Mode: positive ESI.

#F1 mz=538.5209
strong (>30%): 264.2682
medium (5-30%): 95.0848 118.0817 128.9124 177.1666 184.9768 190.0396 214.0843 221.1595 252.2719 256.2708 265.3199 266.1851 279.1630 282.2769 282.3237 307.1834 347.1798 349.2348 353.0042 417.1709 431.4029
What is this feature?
Head-group and chain ions give ceramide: Cer 18:1;O2/16:0, C34H67NO3, [M+H]+. Double-bond positions are not determined. Retention 379 s.
Peaks:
  m/z 95.0848 C7H11+
  m/z 264.2682 C18H34N+
  m/z 282.2769 C18H36NO+

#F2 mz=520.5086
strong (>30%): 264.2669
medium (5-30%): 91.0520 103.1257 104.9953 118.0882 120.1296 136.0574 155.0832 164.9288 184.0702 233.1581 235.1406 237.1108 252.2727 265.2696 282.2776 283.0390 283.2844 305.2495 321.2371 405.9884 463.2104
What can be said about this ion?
Cer 18:1;O2/16:0, C34H67NO3, [M+H-H2O]+; ceramide by its class-specific fragments. Double-bond positions are not determined. Retention 467 s.
Peaks:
  m/z 264.2669 C18H34N+
  m/z 282.2776 C18H36NO+

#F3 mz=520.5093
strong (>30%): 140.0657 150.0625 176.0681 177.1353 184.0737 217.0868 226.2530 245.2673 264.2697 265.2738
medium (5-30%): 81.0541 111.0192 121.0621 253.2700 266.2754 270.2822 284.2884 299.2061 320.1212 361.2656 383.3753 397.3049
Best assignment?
Level 3: Cer 18:1;O2/16:0 | C34H67NO3 | [M+H-H2O]+. Double-bond positions are not determined. Retention 500 s.
Peaks:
  m/z 226.2530 C15H32N+
  m/z 264.2697 C18H34N+

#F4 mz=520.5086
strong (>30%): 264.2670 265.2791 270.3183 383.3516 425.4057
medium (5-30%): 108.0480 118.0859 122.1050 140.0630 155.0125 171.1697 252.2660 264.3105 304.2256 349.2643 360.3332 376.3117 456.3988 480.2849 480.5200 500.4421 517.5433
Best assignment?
Fragments are those of a ceramide. Mass fits Cer 18:1;O2/16:0, C34H67NO3, as [M+H-H2O]+. Retention 511 s.
Peaks:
  m/z 118.0859 C5H12NO2+
  m/z 264.2670 C18H34N+

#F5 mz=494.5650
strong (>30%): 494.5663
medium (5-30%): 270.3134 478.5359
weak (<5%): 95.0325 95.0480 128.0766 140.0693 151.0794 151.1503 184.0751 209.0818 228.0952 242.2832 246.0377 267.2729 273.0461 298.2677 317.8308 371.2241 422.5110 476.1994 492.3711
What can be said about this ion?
Unknown. Retention 517 s.

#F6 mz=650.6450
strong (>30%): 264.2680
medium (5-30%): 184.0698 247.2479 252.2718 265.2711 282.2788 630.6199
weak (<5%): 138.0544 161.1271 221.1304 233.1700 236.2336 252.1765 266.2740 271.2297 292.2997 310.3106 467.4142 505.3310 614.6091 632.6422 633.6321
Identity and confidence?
Fragments are those of a ceramide. Mass fits Cer 18:1;O2/24:0, C42H83NO3, as [M+H]+. Retention 566 s.
Peaks:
  m/z 264.2680 C18H34N+
  m/z 282.2788 C18H36NO+
  m/z 292.2997 C20H38N+
  m/z 310.3106 C20H40NO+

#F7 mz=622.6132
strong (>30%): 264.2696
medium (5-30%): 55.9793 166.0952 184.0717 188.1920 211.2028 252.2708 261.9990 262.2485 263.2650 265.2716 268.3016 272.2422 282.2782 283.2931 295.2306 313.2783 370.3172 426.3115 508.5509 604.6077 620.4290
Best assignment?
Lipid: Cer 18:1;O2/22:0 (C40H79NO3, [M+H]+). Retention 573 s.
Peaks:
  m/z 264.2696 C18H34N+
  m/z 282.2782 C18H36NO+

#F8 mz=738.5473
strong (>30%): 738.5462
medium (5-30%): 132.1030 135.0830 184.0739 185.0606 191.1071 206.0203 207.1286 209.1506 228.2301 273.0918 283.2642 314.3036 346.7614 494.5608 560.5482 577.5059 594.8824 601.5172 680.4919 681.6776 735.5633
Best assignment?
Lipid: PC O-34:5 (C42H76NO7P, [M+H]+). Only the total of carbons and double bonds is known. Retention 652 s.
Peaks:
  m/z 185.0606 C12H9O2+
  m/z 191.1071 C12H15O2+
  m/z 206.0203 C6H9NO5P+
  m/z 273.0918 C19H13O2+
  m/z 283.2642 C18H35O2+
  m/z 314.3036 C19H40NO2+
  m/z 601.5172 C39H69O4+
  m/z 738.5462 C42H77NO7P+ precursor

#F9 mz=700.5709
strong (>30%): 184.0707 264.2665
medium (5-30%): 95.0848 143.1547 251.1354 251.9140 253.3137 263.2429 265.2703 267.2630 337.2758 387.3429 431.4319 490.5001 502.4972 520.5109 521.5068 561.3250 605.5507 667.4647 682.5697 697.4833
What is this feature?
Fragments are those of a hexosylceramide. Mass fits HexCer 18:1;O2/16:0, C40H77NO8, as [M+H]+. Retention 671 s.
Peaks:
  m/z 95.0848 C7H11+
  m/z 264.2665 C18H34N+
  m/z 337.2758 C24H35N+•
  m/z 490.5001 C33H64NO+
  m/z 502.4972 C34H64NO+
  m/z 520.5109 C34H66NO2+
  m/z 521.5068 C38H65+
  m/z 605.5507 C39H73O4+ (loss of CH5NO4)

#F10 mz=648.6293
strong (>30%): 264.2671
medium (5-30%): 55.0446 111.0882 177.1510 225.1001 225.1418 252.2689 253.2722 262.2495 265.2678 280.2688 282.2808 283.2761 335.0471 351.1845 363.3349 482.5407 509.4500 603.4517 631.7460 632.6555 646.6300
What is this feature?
Lipid: Cer 18:1;O2/24:1 (C42H81NO3, [M+H]+). Retention 701 s.
Peaks:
  m/z 177.1510 C12H19N+•
  m/z 252.2689 C17H34N+
  m/z 264.2671 C18H34N+

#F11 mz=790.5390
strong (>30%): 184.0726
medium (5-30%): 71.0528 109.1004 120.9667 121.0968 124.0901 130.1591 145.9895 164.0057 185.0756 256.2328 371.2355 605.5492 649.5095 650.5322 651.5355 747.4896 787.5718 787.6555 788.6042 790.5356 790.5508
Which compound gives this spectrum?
The ion is C45H77NO8P+. Likely class: Glycerophospholipids. Estimated probability 0.96. Retention 740 s.
Peaks:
  m/z 109.1004 C8H13+
  m/z 130.1591 C8H20N+
  m/z 605.5492 C39H73O4+
  m/z 651.5355 C43H71O4+
  m/z 790.5356 C45H77NO8P+ precursor

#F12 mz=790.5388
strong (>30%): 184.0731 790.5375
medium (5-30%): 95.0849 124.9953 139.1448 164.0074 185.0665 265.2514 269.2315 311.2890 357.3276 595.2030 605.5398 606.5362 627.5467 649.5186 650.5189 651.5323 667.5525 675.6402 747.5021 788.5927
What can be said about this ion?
Ion formula probably C45H77NO8P+. Estimated probability 0.75. Retention 745 s.
Peaks:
  m/z 95.0849 C7H11+
  m/z 265.2514 C18H33O+
  m/z 649.5186 C43H69O4+
  m/z 651.5323 C43H71O4+
  m/z 790.5375 C45H77NO8P+ precursor

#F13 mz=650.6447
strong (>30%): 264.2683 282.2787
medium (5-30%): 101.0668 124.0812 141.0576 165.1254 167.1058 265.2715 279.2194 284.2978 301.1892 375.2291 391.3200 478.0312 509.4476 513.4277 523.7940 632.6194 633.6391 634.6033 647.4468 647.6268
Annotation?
Head-group and chain ions give ceramide: Cer 18:1;O2/24:0, C42H83NO3, [M+H]+. Double-bond positions are not determined. Retention 752 s.
Peaks:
  m/z 167.1058 C10H15O2+
  m/z 264.2683 C18H34N+
  m/z 282.2787 C18H36NO+

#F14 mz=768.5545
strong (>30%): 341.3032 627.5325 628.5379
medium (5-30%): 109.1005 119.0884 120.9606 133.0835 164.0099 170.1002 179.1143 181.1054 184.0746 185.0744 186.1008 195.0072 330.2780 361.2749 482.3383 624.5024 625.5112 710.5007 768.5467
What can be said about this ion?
The ion is C43H79NO8P+. Likely class: Glycerophospholipids. Estimated probability 0.99. Retention 755 s.
Peaks:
  m/z 109.1005 C8H13+
  m/z 164.0099 C4H7NO4P+
  m/z 330.2780 C22H36NO+
  m/z 341.3032 C21H41O3+
  m/z 361.2749 C23H37O3+
  m/z 482.3383 C27H49NO4P+
  m/z 627.5325 C41H71O4+
  m/z 768.5467 C43H79NO8P+ precursor

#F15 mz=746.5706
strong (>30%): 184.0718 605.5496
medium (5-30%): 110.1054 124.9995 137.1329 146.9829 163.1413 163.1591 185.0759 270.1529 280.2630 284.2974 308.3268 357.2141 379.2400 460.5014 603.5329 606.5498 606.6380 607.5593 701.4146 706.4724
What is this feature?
The ion is C41H81NO8P+. Likely class: Glycerophospholipids. Estimated probability 0.99. Retention 772 s.
Peaks:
  m/z 124.9995 C2H6O4P+
  m/z 137.1329 C10H17+
  m/z 280.2630 C18H34NO+
  m/z 603.5329 C39H71O4+
  m/z 605.5496 C39H73O4+

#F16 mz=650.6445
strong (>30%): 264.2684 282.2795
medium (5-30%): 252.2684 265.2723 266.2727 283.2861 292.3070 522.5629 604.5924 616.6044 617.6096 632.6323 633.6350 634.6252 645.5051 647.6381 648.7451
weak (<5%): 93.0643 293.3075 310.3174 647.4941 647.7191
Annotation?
Cer 18:1;O2/24:0, C42H83NO3, [M+H]+; ceramide by its class-specific fragments. Retention 783 s.
Peaks:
  m/z 252.2684 C17H34N+
  m/z 264.2684 C18H34N+
  m/z 282.2795 C18H36NO+
  m/z 522.5629 C35H72NO+
  m/z 616.6044 C41H78NO2+ (loss of CH6O)
  m/z 632.6323 C42H82NO2+ (loss of H2O)

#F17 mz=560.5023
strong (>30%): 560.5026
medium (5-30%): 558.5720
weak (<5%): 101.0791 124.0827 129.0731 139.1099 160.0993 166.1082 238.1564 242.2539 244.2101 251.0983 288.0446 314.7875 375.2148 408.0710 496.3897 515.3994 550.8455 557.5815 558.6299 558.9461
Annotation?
Unknown. Retention 784 s.

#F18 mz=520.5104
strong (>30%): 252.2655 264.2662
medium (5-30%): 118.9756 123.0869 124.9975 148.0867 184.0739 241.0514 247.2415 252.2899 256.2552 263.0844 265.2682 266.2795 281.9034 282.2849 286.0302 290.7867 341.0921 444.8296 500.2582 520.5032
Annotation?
Level 3: Cer 18:1;O2/16:0 | C34H67NO3 | [M+H-H2O]+. Double-bond positions are not determined. Retention 798 s.
Peaks:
  m/z 247.2415 C18H31+
  m/z 520.5032 C34H66NO2+ precursor

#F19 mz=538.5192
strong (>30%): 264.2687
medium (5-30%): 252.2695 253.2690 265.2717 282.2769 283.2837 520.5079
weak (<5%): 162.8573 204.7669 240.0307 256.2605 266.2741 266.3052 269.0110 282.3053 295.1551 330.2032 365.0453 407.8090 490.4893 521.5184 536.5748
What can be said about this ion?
Lipid: Cer 18:1;O2/16:0 (C34H67NO3, [M+H]+). Retention 799 s.
Peaks:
  m/z 252.2695 C17H34N+
  m/z 264.2687 C18H34N+
  m/z 282.2769 C18H36NO+
  m/z 520.5079 C34H66NO2+ (loss of H2O)

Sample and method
Study organism: Pseudomonas aeruginosa group
Instrument: maXis
Setting: pH 5.5
Material: sputum culture in artificial CF medium
Health: cystic fibrosis
Project: WinCF pH Experiments
